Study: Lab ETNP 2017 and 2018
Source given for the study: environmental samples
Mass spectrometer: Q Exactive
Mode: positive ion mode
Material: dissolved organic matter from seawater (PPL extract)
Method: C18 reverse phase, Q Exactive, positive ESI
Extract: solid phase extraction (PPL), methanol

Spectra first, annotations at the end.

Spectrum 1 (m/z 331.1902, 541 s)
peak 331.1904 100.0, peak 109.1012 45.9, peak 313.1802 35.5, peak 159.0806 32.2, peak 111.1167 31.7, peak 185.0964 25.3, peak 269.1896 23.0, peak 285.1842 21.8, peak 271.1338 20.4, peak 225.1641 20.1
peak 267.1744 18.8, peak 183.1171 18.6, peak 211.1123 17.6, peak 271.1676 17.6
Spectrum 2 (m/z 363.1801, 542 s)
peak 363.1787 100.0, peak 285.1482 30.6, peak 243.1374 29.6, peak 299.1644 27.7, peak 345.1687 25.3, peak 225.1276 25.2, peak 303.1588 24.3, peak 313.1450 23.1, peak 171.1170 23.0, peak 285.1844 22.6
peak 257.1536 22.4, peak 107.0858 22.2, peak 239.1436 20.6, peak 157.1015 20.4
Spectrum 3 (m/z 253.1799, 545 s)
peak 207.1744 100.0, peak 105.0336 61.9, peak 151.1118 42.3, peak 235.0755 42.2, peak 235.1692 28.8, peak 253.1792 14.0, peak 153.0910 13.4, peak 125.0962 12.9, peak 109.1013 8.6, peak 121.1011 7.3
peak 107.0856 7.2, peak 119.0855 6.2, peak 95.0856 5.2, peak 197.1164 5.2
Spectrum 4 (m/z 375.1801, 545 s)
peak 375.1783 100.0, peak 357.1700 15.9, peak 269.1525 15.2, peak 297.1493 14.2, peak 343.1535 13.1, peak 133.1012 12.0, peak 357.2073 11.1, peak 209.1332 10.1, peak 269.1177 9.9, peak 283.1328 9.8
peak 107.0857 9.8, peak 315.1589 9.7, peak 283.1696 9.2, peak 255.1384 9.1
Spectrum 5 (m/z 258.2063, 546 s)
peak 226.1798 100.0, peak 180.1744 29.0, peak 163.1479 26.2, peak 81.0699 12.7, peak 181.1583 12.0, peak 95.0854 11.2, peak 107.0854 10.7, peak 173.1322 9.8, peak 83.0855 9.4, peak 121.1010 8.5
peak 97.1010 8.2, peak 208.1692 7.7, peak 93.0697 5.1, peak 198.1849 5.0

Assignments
1 (331.1902): The ion is C20H27O4+.
Peak assignments: 331.1904 C20H27O4+ (precursor); 313.1802 C20H25O3+ loss of H2O; 285.1842 C19H25O2+ loss of CH2O2; 271.1338 C17H19O3+ loss of C3H8O; 269.1896 C19H25O+ loss of CH2O3; 267.1744 C19H23O+ loss of CH2O2 + H2O; 225.1641 C17H21+; 211.1123 C15H15O+; 185.0964 C13H13O+; 183.1171 C14H15+; 159.0806 C11H11O+; 111.1167 C8H15+; 109.1012 C8H13+
2 (363.1801): Likely formula C20H26O6 ([M+H]+, ion C20H27O6+).
Peak assignments: 363.1787 C20H27O6+ (precursor); 303.1588 C18H23O4+ loss of C2H4O2; 299.1644 C19H23O3+ loss of CH2O2 + H2O; 285.1844 C19H25O2+ loss of CH2O4; 285.1482 C18H21O3+ loss of C2H6O3; 257.1536 C17H21O2+; 243.1374 C16H19O2+; 239.1436 C17H19O+; 225.1276 C16H17O+; 171.1170 C13H15+; 157.1015 C12H13+; 107.0858 C8H11+
3 (253.1799): Likely formula C15H24O3 ([M+H]+, ion C15H25O3+). (p = 0.85).
Peak assignments: 253.1792 C15H25O3+ (precursor); 235.1692 C15H23O2+ loss of H2O; 207.1744 C14H23O+ loss of CH2O2; 197.1164 C11H17O3+ loss of C4H8; 153.0910 C9H13O2+; 151.1118 C10H15O+; 125.0962 C8H13O+; 121.1011 C9H13+; 119.0855 C9H11+; 109.1013 C8H13+; 107.0856 C8H11+; 105.0336 C7H5O+; 95.0856 C7H11+
4 (375.1801): The ion is C21H27O6+.
Peak assignments: 375.1783 C21H27O6+ (precursor); 357.1700 C21H25O5+ loss of H2O; 343.1535 C20H23O5+ loss of CH4O; 315.1589 C19H23O4+ loss of C2H4O2; 297.1493 C19H21O3+ loss of C2H6O3; 283.1696 C19H23O2+ loss of C2H4O4; 283.1328 C18H19O3+ loss of C3H8O3; 269.1177 C17H17O3+; 255.1384 C17H19O2+; 209.1332 C16H17+; 133.1012 C10H13+; 107.0857 C8H11+
5 (258.2063): The ion is C14H28NO3+. Class: Fatty Acyls. (p = 1.00).
Peak assignments: 226.1798 C13H24NO2+ loss of CH4O; 208.1692 C13H22NO+ loss of CH6O2; 198.1849 C12H24NO+ loss of C2H4O2; 181.1583 C12H21O+ loss of C2H7NO2; 180.1744 C12H22N+ loss of C2H6O3; 173.1322 C13H17+ loss of CH11NO3; 163.1479 C12H19+ loss of C2H9NO3; 121.1010 C9H13+; 107.0854 C8H11+; 97.1010 C7H13+; 95.0854 C7H11+; 93.0697 C7H9+; 83.0855 C6H11+; 81.0699 C6H9+
